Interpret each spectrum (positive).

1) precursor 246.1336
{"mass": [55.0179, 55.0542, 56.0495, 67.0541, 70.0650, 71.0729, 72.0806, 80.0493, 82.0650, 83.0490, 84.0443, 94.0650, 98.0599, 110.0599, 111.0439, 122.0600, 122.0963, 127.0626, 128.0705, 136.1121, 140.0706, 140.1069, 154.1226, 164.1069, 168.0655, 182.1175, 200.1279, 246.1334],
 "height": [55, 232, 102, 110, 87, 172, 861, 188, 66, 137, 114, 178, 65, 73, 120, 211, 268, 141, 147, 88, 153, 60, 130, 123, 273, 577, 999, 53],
 "annotation": ["C3H3O+ (loss of C8H17NO4)", "C4H7+ (loss of C7H13NO5)", "C3H6N+ (loss of C8H14O5)", "C5H7+ (loss of C6H13NO5)", "C4H8N+ (loss of C7H12O5)", "", "C4H10N+ (loss of C7H10O5)", "C5H6N+ (loss of C6H14O5)", "C5H8N+ (loss of C6H12O5)", "C5H7O+ (loss of C6H13NO4)", "C4H6NO+ (loss of C7H14O4)", "C6H8N+ (loss of C5H12O5)", "C5H8NO+ (loss of C6H12O4)", "C6H8NO+ (loss of C5H12O4)", "C6H7O2+ (loss of C5H13NO3)", "C7H8NO+ (loss of C4H12O4)", "C8H12N+ (loss of C3H8O5)", "", "C6H10NO2+ (loss of C5H10O3)", "C9H14N+ (loss of C2H6O5)", "C7H10NO2+ (loss of C4H10O3)", "C8H14NO+ (loss of C3H6O4)", "C9H16NO+ (loss of C2H4O4)", "C10H14NO+ (loss of CH6O4)", "C8H10NO3+ (loss of C3H10O2)", "C10H16NO2+ (loss of CH2O2 + H2O)", "C10H18NO3+ (loss of CH2O2)", "precursor"]}
Interpretation: C11H20NO5+; most likely C11H19NO5 as [M+H]+. No structure assigned. (p = 0.99). Retention 73 s.

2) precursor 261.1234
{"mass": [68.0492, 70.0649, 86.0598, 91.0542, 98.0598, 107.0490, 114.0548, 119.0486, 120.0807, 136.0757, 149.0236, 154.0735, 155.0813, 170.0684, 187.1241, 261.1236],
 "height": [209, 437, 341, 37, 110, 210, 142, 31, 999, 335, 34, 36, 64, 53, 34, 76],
 "annotation": ["C4H6N+ (loss of C10H11NO3)", "C4H8N+ (loss of C10H9NO3)", "C4H8NO+ (loss of C10H9NO2)", "", "C5H8NO+ (loss of C9H9NO2)", "C7H7O+ (loss of C7H10N2O2)", "C5H8NO2+ (loss of C9H9NO)", "", "C8H10N+ (loss of C6H7NO3)", "C8H10NO+ (loss of C6H7NO2)", "", "", "C7H11N2O2+ (loss of C7H6O)", "", "", "precursor"]}
Interpretation: Ion formula C14H17N2O3+; adduct and structure open. Likely class: Carboxylic acids and derivatives. (p = 1.00). Retention 41 s.

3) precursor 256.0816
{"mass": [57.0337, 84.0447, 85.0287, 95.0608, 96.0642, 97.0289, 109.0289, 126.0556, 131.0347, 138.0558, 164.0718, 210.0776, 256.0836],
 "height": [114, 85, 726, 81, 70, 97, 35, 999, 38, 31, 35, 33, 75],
 "annotation": ["C3H5O+ (loss of C8H9NO5)", "C4H6NO+ (loss of C7H8O5)", "C4H5O2+ (loss of C7H9NO4)", "", "", "C5H5O2+ (loss of C6H9NO4)", "", "C6H8NO2+ (loss of C5H6O4)", "", "", "", "", "precursor"]}
Interpretation: Ion formula C11H14NO6+; adduct and structure open. (p = 0.99). Retention 68 s.

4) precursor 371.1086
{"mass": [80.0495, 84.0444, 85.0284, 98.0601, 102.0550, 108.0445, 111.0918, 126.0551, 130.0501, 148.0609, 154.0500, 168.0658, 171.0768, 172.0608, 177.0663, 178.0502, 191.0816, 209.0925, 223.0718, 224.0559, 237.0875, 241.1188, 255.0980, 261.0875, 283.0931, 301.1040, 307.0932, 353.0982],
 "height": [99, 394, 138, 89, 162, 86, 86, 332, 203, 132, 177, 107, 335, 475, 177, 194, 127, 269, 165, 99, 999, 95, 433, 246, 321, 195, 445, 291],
 "annotation": ["C5H6N+", "C4H6NO+", "C4H5O2+", "C5H8NO+", "C4H8NO2+", "C6H6NO+", "C6H11N2+", "C6H8NO2+", "C5H8NO3+", "C5H10NO4+", "C7H8NO3+", "C8H10NO3+", "C7H11N2O3+", "C7H10NO4+ (loss of C8H9NO5)", "C9H9N2O2+ (loss of C6H10O7)", "C9H8NO3+ (loss of C6H11NO6)", "C10H11N2O2+ (loss of C5H8O7)", "C10H13N2O3+ (loss of C5H6O6)", "C10H11N2O4+ (loss of C5H8O5)", "C10H10NO5+ (loss of C5H9NO4)", "C11H13N2O4+ (loss of C4H6O5)", "C11H17N2O4+ (loss of C4H2O5)", "C11H15N2O5+ (loss of C4H4O4)", "C13H13N2O4+ (loss of C2H6O5)", "C12H15N2O6+ (loss of C3H4O3)", "", "C14H15N2O6+ (loss of CH2O2 + H2O)", "C15H17N2O8+ (loss of H2O)"]}
Interpretation: C15H19N2O9+; most likely C15H18N2O9 as [M+H]+. No structure assigned. (p = 0.87). Retention 55 s.

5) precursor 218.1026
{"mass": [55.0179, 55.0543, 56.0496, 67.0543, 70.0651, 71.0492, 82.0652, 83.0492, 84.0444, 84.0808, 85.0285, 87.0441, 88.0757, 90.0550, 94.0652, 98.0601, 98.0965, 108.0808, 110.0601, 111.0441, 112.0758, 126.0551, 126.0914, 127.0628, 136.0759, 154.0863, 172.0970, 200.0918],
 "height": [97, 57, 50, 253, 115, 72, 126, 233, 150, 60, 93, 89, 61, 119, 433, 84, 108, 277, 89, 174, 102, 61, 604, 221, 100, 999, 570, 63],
 "annotation": ["C3H3O+ (loss of C6H13NO4)", "C4H7+ (loss of C5H9NO5)", "C3H6N+ (loss of C6H10O5)", "C5H7+ (loss of C4H9NO5)", "C4H8N+ (loss of C5H8O5)", "C4H7O+ (loss of C5H9NO4)", "C5H8N+ (loss of C4H8O5)", "C5H7O+ (loss of C4H9NO4)", "C4H6NO+ (loss of C5H10O4)", "C5H10N+ (loss of C4H6O5)", "C4H5O2+ (loss of C5H11NO3)", "C4H7O2+ (loss of C5H9NO3)", "C4H10NO+ (loss of C5H6O4)", "C3H8NO2+ (loss of C6H8O3)", "C6H8N+ (loss of C3H8O5)", "C5H8NO+ (loss of C4H8O4)", "C6H12N+ (loss of C3H4O5)", "C7H10N+ (loss of C2H6O5)", "C6H8NO+ (loss of C3H8O4)", "C6H7O2+ (loss of C3H9NO3)", "C6H10NO+ (loss of C3H6O4)", "C6H8NO2+ (loss of C3H8O3)", "C7H12NO+ (loss of C2H4O4)", "", "C8H10NO+ (loss of CH6O4)", "C8H12NO2+ (loss of CH2O2 + H2O)", "C8H14NO3+ (loss of CH2O2)", "C9H14NO4+ (loss of H2O)"]}
Interpretation: C9H16NO5+; most likely C9H15NO5 as [M+H]+. No structure assigned. Likely class: Carboxylic acids and derivatives. (p = 0.95). Retention 65 s.
Candidates for C9H15NO5 [M+H]+, with the chance of each: 2-morpholin-4-ylpentanedioic acid, O=C(O)CCC(C(=O)O)N1CCOCC1 0.27; something else 0.73

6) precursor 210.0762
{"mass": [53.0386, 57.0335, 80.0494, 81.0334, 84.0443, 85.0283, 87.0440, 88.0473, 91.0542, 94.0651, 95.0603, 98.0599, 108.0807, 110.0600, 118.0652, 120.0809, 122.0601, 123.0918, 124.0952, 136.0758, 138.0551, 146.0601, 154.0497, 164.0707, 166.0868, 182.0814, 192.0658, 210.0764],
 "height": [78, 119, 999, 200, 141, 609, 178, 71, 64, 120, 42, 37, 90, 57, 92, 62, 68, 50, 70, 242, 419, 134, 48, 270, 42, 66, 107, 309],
 "annotation": ["C4H5+ (loss of C6H7NO4)", "C3H5O+ (loss of C7H7NO3)", "C5H6N+ (loss of C5H6O4)", "C5H5O+ (loss of C5H7NO3)", "C4H6NO+ (loss of C6H6O3)", "C4H5O2+ (loss of C6H7NO2)", "C4H7O2+ (loss of C6H5NO2)", "", "C7H7+ (loss of C3H5NO4)", "C6H8N+ (loss of C4H4O4)", "", "", "C7H10N+ (loss of C3H2O4)", "C6H8NO+ (loss of C4H4O3)", "C8H8N+ (loss of C2H4O4)", "C8H10N+ (loss of C2H2O4)", "C7H8NO+ (loss of C3H4O3)", "", "", "C8H10NO+ (loss of C2H2O3)", "C7H8NO2+ (loss of C3H4O2)", "C9H8NO+ (loss of CH2O2 + H2O)", "C7H8NO3+ (loss of C3H4O)", "C9H10NO2+ (loss of CH2O2)", "C9H12NO2+ (loss of CO2)", "C9H12NO3+ (loss of CO)", "C10H10NO3+ (loss of H2O)", "precursor"]}
Interpretation: Ion formula C10H12NO4+; adduct and structure open. (p = 0.98). Retention 53 s.

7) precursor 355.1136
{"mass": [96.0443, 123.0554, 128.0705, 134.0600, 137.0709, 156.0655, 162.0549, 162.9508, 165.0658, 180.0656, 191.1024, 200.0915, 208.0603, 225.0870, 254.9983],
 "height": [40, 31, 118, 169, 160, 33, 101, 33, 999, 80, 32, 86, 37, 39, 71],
 "annotation": ["", "", "C6H10NO2+", "C8H8NO+", "C7H9N2O+", "", "C9H8NO2+ (loss of C6H11NO6)", "", "C8H9N2O2+ (loss of C7H10O6)", "C9H10NO3+ (loss of C6H9NO5)", "", "C9H14NO4+ (loss of C6H5NO4)", "", "", ""]}
Interpretation: Ion formula probably C15H19N2O8+. (p = 0.67). Retention 69 s.

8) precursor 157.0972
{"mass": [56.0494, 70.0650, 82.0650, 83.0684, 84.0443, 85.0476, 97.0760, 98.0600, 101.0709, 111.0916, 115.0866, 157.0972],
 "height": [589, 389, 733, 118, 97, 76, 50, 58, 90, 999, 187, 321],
 "annotation": ["C3H6N+ (loss of C4H7NO2)", "C4H8N+ (loss of C3H5NO2)", "C5H8N+ (loss of C2H5NO2)", "", "C4H6NO+ (loss of C3H7NO)", "", "C5H9N2+ (loss of C2H4O2)", "C5H8NO+ (loss of C2H5NO)", "C4H9N2O+ (loss of C3H4O)", "C6H11N2+ (loss of CH2O2)", "C5H11N2O+ (loss of C2H2O)", "precursor"]}
Interpretation: C7H13N2O2+; most likely C7H12N2O2 as [M+H]+. No structure assigned. Likely class: Carboxylic acids and derivatives. (p = 0.98). Retention 53 s.

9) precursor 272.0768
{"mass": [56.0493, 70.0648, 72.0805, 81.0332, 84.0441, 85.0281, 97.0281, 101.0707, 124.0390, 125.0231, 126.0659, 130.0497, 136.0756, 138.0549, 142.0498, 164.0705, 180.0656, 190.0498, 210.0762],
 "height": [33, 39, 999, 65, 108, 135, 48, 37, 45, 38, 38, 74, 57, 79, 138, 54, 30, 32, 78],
 "annotation": ["", "", "C4H10N+ (loss of C7H4O7)", "C5H5O+ (loss of C6H9NO6)", "C4H6NO+ (loss of C7H8O6)", "C4H5O2+ (loss of C7H9NO5)", "C5H5O2+ (loss of C6H9NO5)", "", "C6H6NO2+ (loss of C5H8O5)", "", "", "C5H8NO3+ (loss of C6H6O4)", "C8H10NO+ (loss of C3H4O6)", "C7H8NO2+ (loss of C4H6O5)", "C6H8NO3+ (loss of C5H6O4)", "C9H10NO2+ (loss of C2H4O5)", "", "", "C10H12NO4+ (loss of CH2O3)"]}
Interpretation: Ion formula probably C11H14NO7+. Likely class: Carboxylic acids and derivatives. (p = 0.78). Retention 52 s.

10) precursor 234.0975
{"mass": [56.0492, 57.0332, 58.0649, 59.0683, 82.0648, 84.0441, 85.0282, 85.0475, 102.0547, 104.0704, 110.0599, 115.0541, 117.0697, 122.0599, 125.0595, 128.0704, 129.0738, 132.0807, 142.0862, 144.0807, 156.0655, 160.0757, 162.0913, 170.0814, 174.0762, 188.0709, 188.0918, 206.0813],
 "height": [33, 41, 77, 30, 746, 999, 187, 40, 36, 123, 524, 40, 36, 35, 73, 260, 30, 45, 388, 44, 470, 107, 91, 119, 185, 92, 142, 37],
 "annotation": ["", "C3H5O+ (loss of C6H11NO5)", "C3H8N+ (loss of C6H8O6)", "", "C5H8N+ (loss of C4H8O6)", "C4H6NO+ (loss of C5H10O5)", "C4H5O2+ (loss of C5H11NO4)", "", "", "C4H10NO2+ (loss of C5H6O4)", "C6H8NO+ (loss of C3H8O5)", "", "", "", "C7H9O2+ (loss of C2H7NO4)", "C6H10NO2+ (loss of C3H6O4)", "", "", "C7H12NO2+ (loss of C2H4O4)", "", "C7H10NO3+ (loss of C2H6O3)", "", "", "C8H12NO3+ (loss of CH2O2 + H2O)", "C7H12NO4+ (loss of C2H4O2)", "", "C8H14NO4+ (loss of CH2O2)", ""]}
Interpretation: C9H16NO6+; most likely C9H15NO6 as [M+H]+. No structure assigned. (p = 0.98). Retention 54 s.
Candidates for C9H15NO6 [M+H]+, with the chance of each: COC(=O)C(C)NC(CCC(=O)O)C(=O)O (in silico) 0.15; something else 0.85

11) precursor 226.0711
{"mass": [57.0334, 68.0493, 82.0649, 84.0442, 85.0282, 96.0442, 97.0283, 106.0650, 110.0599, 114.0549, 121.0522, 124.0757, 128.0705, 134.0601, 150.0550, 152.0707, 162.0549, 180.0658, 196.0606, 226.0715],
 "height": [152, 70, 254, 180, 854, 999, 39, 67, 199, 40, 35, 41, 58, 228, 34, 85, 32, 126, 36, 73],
 "annotation": ["C3H5O+ (loss of C7H7NO4)", "C4H6N+ (loss of C6H6O5)", "C5H8N+ (loss of C5H4O5)", "C4H6NO+ (loss of C6H6O4)", "C4H5O2+ (loss of C6H7NO3)", "C5H6NO+ (loss of C5H6O4)", "", "C7H8N+ (loss of C3H4O5)", "C6H8NO+ (loss of C4H4O4)", "C5H8NO2+ (loss of C5H4O3)", "", "C7H10NO+ (loss of C3H2O4)", "C6H10NO2+ (loss of C4H2O3)", "C8H8NO+ (loss of C2H4O4)", "", "C8H10NO2+ (loss of C2H2O3)", "", "C9H10NO3+ (loss of CH2O2)", "", "precursor"]}
Interpretation: Ion formula C10H12NO5+; adduct and structure open. (p = 0.99). Retention 68 s.

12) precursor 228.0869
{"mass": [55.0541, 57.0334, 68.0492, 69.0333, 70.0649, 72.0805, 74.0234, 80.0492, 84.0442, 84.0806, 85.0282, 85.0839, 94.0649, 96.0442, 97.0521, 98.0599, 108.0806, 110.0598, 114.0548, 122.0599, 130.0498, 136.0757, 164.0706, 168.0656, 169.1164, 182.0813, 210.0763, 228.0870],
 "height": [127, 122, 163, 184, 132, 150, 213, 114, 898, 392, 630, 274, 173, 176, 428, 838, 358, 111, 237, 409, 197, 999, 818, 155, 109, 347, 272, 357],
 "annotation": ["C4H7+ (loss of C6H7NO5)", "C3H5O+ (loss of C7H9NO4)", "C4H6N+ (loss of C6H8O5)", "C4H5O+ (loss of C6H9NO4)", "C4H8N+ (loss of C6H6O5)", "C4H10N+ (loss of C6H4O5)", "C2H4NO2+ (loss of C8H10O3)", "C5H6N+ (loss of C5H8O5)", "C4H6NO+ (loss of C6H8O4)", "C5H10N+ (loss of C5H4O5)", "C4H5O2+ (loss of C6H9NO3)", "", "C6H8N+ (loss of C4H6O5)", "C5H6NO+ (loss of C5H8O4)", "", "C5H8NO+ (loss of C5H6O4)", "C7H10N+ (loss of C3H4O5)", "C6H8NO+ (loss of C4H6O4)", "C5H8NO2+ (loss of C5H6O3)", "C7H8NO+ (loss of C3H6O4)", "C5H8NO3+ (loss of C5H6O2)", "C8H10NO+ (loss of C2H4O4)", "C9H10NO2+ (loss of CH2O2 + H2O)", "C8H10NO3+ (loss of C2H4O2)", "", "C9H12NO3+ (loss of CH2O2)", "C10H12NO4+ (loss of H2O)", "precursor"]}
Interpretation: Ion formula C10H14NO5+; adduct and structure open. Likely class: Carboxylic acids and derivatives. (p = 1.00). Retention 72 s.

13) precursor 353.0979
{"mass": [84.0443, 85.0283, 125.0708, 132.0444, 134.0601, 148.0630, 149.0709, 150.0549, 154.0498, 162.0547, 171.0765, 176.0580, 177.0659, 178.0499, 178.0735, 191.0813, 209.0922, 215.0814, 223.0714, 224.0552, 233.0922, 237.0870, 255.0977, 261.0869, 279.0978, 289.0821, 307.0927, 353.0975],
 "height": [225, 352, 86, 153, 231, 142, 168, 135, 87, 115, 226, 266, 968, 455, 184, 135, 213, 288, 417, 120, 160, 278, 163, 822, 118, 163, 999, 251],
 "annotation": ["C4H6NO+", "C4H5O2+", "C6H9N2O+", "C8H6NO+", "C8H8NO+", "C8H8N2O+•", "C8H9N2O+", "C8H8NO2+", "C7H8NO3+ (loss of C8H9NO5)", "C9H8NO2+ (loss of C6H9NO6)", "C7H11N2O3+ (loss of C8H6O5)", "C9H8N2O2+•", "C9H9N2O2+ (loss of C6H8O6)", "C9H8NO3+ (loss of C6H9NO5)", "C9H10N2O2+•", "C10H11N2O2+ (loss of C5H6O6)", "C10H13N2O3+ (loss of C5H4O5)", "C12H11N2O2+ (loss of C3H6O6)", "C10H11N2O4+ (loss of C5H6O4)", "C10H10NO5+ (loss of C5H7NO3)", "C12H13N2O3+ (loss of C3H4O5)", "C11H13N2O4+ (loss of C4H4O4)", "C11H15N2O5+ (loss of C4H2O3)", "C13H13N2O4+ (loss of C2H4O4)", "C13H15N2O5+ (loss of C2H2O3)", "C14H13N2O5+ (loss of CH2O2 + H2O)", "C14H15N2O6+ (loss of CH2O2)", "precursor"]}
Interpretation: Ion formula C15H17N2O8+; adduct and structure open. (p = 0.92). Retention 55 s.

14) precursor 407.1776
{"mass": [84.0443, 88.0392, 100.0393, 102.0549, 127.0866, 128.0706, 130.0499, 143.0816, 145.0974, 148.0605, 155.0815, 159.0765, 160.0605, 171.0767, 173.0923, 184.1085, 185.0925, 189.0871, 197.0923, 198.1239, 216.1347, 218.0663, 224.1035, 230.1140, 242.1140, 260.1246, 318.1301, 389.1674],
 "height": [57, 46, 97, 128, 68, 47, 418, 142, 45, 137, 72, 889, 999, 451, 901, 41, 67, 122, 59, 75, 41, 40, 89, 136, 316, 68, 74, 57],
 "annotation": ["C4H6NO+", "C3H6NO2+", "C4H6NO2+", "C4H8NO2+", "C6H11N2O+", "C6H10NO2+", "C5H8NO3+", "C6H11N2O2+", "C6H13N2O2+", "C5H10NO4+", "C7H11N2O2+", "C6H11N2O3+", "C6H10NO4+", "C7H11N2O3+", "C7H13N2O3+", "C8H14N3O2+", "C8H13N2O3+", "C7H13N2O4+", "C9H13N2O3+", "C9H16N3O2+", "C9H18N3O3+ (loss of C6H9NO6)", "C8H12NO6+ (loss of C7H15N3O3)", "C10H14N3O3+ (loss of C5H13NO6)", "C9H16N3O4+ (loss of C6H11NO5)", "C10H16N3O4+ (loss of C5H11NO5)", "C10H18N3O5+ (loss of C5H9NO4)", "C12H20N3O7+ (loss of C3H7NO2)", "C15H25N4O8+ (loss of H2O)"]}
Interpretation: C15H27N4O9+; most likely C15H26N4O9 as [M+H]+. No structure assigned. (p = 0.96). Retention 49 s.
Candidates for C15H26N4O9 [M+H]+, with the chance of each: CNC(=O)CN(CCN(CCN(CC(=O)O)CC(=O)O)CC(=O)O)CC(=O)O 0.11; something else 0.89

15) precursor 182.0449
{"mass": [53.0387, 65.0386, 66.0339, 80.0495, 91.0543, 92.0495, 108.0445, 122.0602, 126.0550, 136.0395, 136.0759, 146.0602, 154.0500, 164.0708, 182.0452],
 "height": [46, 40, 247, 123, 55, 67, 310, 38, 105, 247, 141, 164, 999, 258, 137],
 "annotation": ["C4H5+ (loss of C4H3NO4)", "C5H5+ (loss of C3H3NO4)", "C4H4N+ (loss of C4H4O4)", "C5H6N+ (loss of C3H2O4)", "C7H7+ (loss of CHNO4)", "C6H6N+ (loss of C2H2O4)", "C6H6NO+ (loss of C2H2O3)", "", "C6H8NO2+ (loss of C2O2)", "C7H6NO2+ (loss of CH2O2)", "", "", "C7H8NO3+ (loss of CO)", "", "precursor"]}
Interpretation: C8H8NO4+; most likely C8H7NO4 as [M+H]+. No structure assigned. Likely class: Pyridines and derivatives. (p = 0.97). Retention 67 s.

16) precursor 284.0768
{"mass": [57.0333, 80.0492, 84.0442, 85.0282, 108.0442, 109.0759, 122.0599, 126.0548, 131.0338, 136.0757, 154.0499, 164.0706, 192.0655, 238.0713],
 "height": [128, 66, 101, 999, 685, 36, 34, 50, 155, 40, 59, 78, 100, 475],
 "annotation": ["C3H5O+", "C5H6N+", "C4H6NO+", "C4H5O2+ (loss of C8H9NO5)", "C6H6NO+ (loss of C6H8O6)", "", "", "C6H8NO2+ (loss of C6H6O5)", "C5H7O4+ (loss of C7H7NO3)", "C8H10NO+ (loss of C4H4O6)", "C7H8NO3+ (loss of C5H6O4)", "C9H10NO2+ (loss of C3H4O5)", "C10H10NO3+ (loss of C2H4O4)", "C11H12NO5+ (loss of CH2O2)"]}
Interpretation: Ion formula C12H14NO7+; adduct and structure open. (p = 0.99). Retention 72 s.

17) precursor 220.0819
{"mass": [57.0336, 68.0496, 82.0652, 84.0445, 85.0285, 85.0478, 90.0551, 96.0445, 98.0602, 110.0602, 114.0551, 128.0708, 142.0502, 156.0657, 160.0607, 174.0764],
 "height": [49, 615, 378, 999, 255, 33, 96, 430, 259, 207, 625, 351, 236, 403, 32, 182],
 "annotation": ["C3H5O+ (loss of C5H9NO5)", "C4H6N+ (loss of C4H8O6)", "C5H8N+ (loss of C3H6O6)", "C4H6NO+ (loss of C4H8O5)", "C4H5O2+ (loss of C4H9NO4)", "", "C3H8NO2+ (loss of C5H6O4)", "C5H6NO+ (loss of C3H8O5)", "C5H8NO+ (loss of C3H6O5)", "C6H8NO+ (loss of C2H6O5)", "C5H8NO2+ (loss of C3H6O4)", "C6H10NO2+ (loss of C2H4O4)", "C6H8NO3+ (loss of C2H6O3)", "C7H10NO3+ (loss of CH2O2 + H2O)", "", "C7H12NO4+ (loss of CH2O2)"]}
Interpretation: C8H14NO6+; most likely C8H13NO6 as [M+H]+. No structure assigned. (p = 1.00). Retention 51 s.
Candidates for C8H13NO6 [M+H]+, with the chance of each: 2-[(2-methoxyacetyl)amino]pentanedioic acid, COCC(=O)NC(CCC(=O)O)C(=O)O 0.37; something else 0.63

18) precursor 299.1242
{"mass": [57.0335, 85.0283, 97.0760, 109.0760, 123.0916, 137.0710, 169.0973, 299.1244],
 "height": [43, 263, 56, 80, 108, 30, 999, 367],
 "annotation": ["C3H5O+", "C4H5O2+", "C5H9N2+", "C6H9N2+ (loss of C7H10O6)", "C7H11N2+ (loss of C6H8O6)", "", "C8H13N2O2+ (loss of C5H6O4)", "precursor"]}
Interpretation: Ion formula C13H19N2O6+; adduct and structure open. (p = 1.00). Retention 68 s.

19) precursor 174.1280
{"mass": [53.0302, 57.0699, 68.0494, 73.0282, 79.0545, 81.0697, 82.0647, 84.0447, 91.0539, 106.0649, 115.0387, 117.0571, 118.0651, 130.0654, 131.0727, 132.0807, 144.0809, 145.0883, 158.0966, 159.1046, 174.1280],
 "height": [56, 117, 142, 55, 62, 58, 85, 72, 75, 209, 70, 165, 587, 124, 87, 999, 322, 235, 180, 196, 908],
 "annotation": ["", "C4H9+ (loss of C8H7N)", "", "", "C6H7+ (loss of C6H9N)", "", "", "", "C7H7+ (loss of C5H9N)", "C7H8N+ (loss of C5H8)", "", "C8H7N+•", "C8H8N+ (loss of C4H8)", "C9H8N+ (loss of C3H8)", "", "C9H10N+ (loss of C3H6)", "C10H10N+ (loss of C2H6)", "C10H11N+•", "C11H12N+ (loss of CH4)", "C11H13N+•", "precursor"]}
Interpretation: Putatively 2,2,4-Trimethyl-1,2-dihydroquinoline (C12H15N, [M+H]+): CC1=CC(C)(C)Nc2ccccc21. Retention 38 s.

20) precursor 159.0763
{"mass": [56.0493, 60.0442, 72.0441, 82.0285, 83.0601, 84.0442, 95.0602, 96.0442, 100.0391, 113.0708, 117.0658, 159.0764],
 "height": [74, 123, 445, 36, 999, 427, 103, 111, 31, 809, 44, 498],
 "annotation": ["C3H6N+ (loss of C3H5NO3)", "C2H6NO+ (loss of C4H5NO2)", "C3H6NO+ (loss of C3H5NO2)", "", "C4H7N2+ (loss of C2H4O3)", "C4H6NO+ (loss of C2H5NO2)", "C5H7N2+ (loss of CH2O2 + H2O)", "C5H6NO+ (loss of CH5NO2)", "C4H6NO2+ (loss of C2H5NO)", "C5H9N2O+ (loss of CH2O2)", "C4H9N2O2+ (loss of C2H2O)", "precursor"]}
Interpretation: [M+H]+ of 5-hydroxyectoine (C6H10N2O3); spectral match. CC1=NC(C(=O)O)C(O)CN1 May be an in-source fragment of scan 14. Retention 50 s.

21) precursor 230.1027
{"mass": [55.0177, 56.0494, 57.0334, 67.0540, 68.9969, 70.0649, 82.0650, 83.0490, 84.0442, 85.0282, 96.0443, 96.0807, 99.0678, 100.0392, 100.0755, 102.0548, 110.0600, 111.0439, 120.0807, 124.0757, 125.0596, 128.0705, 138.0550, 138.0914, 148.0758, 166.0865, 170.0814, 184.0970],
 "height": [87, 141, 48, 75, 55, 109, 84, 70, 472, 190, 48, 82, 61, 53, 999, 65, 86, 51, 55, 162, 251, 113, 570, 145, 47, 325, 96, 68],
 "annotation": ["C3H3O+ (loss of C7H13NO4)", "C3H6N+ (loss of C7H10O5)", "C3H5O+ (loss of C7H11NO4)", "C5H7+ (loss of C5H9NO5)", "C3HO2+ (loss of C7H15NO3)", "C4H8N+ (loss of C6H8O5)", "C5H8N+ (loss of C5H8O5)", "C5H7O+ (loss of C5H9NO4)", "C4H6NO+ (loss of C6H10O4)", "C4H5O2+ (loss of C6H11NO3)", "C5H6NO+ (loss of C5H10O4)", "C6H10N+ (loss of C4H6O5)", "", "C4H6NO2+ (loss of C6H10O3)", "C5H10NO+ (loss of C5H6O4)", "C4H8NO2+ (loss of C6H8O3)", "C6H8NO+ (loss of C4H8O4)", "C6H7O2+ (loss of C4H9NO3)", "C8H10N+ (loss of C2H6O5)", "C7H10NO+ (loss of C3H6O4)", "C7H9O2+ (loss of C3H7NO3)", "C6H10NO2+ (loss of C4H6O3)", "C7H8NO2+ (loss of C3H8O3)", "C8H12NO+ (loss of C2H4O4)", "C9H10NO+ (loss of CH6O4)", "C9H12NO2+ (loss of CH2O2 + H2O)", "C8H12NO3+ (loss of C2H4O2)", "C9H14NO3+ (loss of CH2O2)"]}
Interpretation: C10H16NO5+; most likely C10H15NO5 as [M+H]+. No structure assigned. (p = 0.84). Retention 54 s.
Candidates for C10H15NO5 [M+H]+, with the chance of each: CC(=O)C=C(C)NC(CCC(=O)O)C(=O)O (in silico) 0.13; 2-(2-oxopiperidin-1-yl)pentanedioic acid, O=C(O)CCC(C(=O)O)N1CCCCC1=O 0.05; something else 0.82

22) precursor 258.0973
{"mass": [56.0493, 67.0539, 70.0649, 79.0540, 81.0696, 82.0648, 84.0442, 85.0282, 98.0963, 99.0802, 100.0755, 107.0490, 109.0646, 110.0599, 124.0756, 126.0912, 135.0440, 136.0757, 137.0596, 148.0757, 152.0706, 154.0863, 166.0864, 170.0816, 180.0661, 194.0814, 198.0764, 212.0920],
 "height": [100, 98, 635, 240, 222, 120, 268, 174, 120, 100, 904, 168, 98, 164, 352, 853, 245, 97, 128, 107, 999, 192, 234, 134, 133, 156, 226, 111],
 "annotation": ["C3H6N+", "C5H7+ (loss of C6H9NO6)", "C4H8N+ (loss of C7H8O6)", "C6H7+ (loss of C5H9NO6)", "C6H9+ (loss of C5H7NO6)", "C5H8N+ (loss of C6H8O6)", "C4H6NO+ (loss of C7H10O5)", "C4H5O2+ (loss of C7H11NO4)", "C6H12N+ (loss of C5H4O6)", "C6H11O+ (loss of C5H5NO5)", "C5H10NO+ (loss of C6H6O5)", "C7H7O+ (loss of C4H9NO5)", "C7H9O+ (loss of C4H7NO5)", "C6H8NO+ (loss of C5H8O5)", "C7H10NO+ (loss of C4H6O5)", "C7H12NO+ (loss of C4H4O5)", "C8H7O2+ (loss of C3H9NO4)", "C8H10NO+ (loss of C3H6O5)", "C8H9O2+ (loss of C3H7NO4)", "C9H10NO+ (loss of C2H6O5)", "C8H10NO2+ (loss of C3H6O4)", "C8H12NO2+ (loss of C3H4O4)", "C9H12NO2+ (loss of C2H4O4)", "C8H12NO3+ (loss of C3H4O3)", "C9H10NO3+ (loss of C2H6O3)", "C10H12NO3+ (loss of CH2O2 + H2O)", "C9H12NO4+ (loss of C2H4O2)", "C10H14NO4+ (loss of CH2O2)"]}
Interpretation: Ion formula C11H16NO6+; adduct and structure open. (p = 0.99). Retention 55 s.

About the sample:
Species: Amycolatopsis japonicum
MS platform: Orbitrap ID-X
Preparation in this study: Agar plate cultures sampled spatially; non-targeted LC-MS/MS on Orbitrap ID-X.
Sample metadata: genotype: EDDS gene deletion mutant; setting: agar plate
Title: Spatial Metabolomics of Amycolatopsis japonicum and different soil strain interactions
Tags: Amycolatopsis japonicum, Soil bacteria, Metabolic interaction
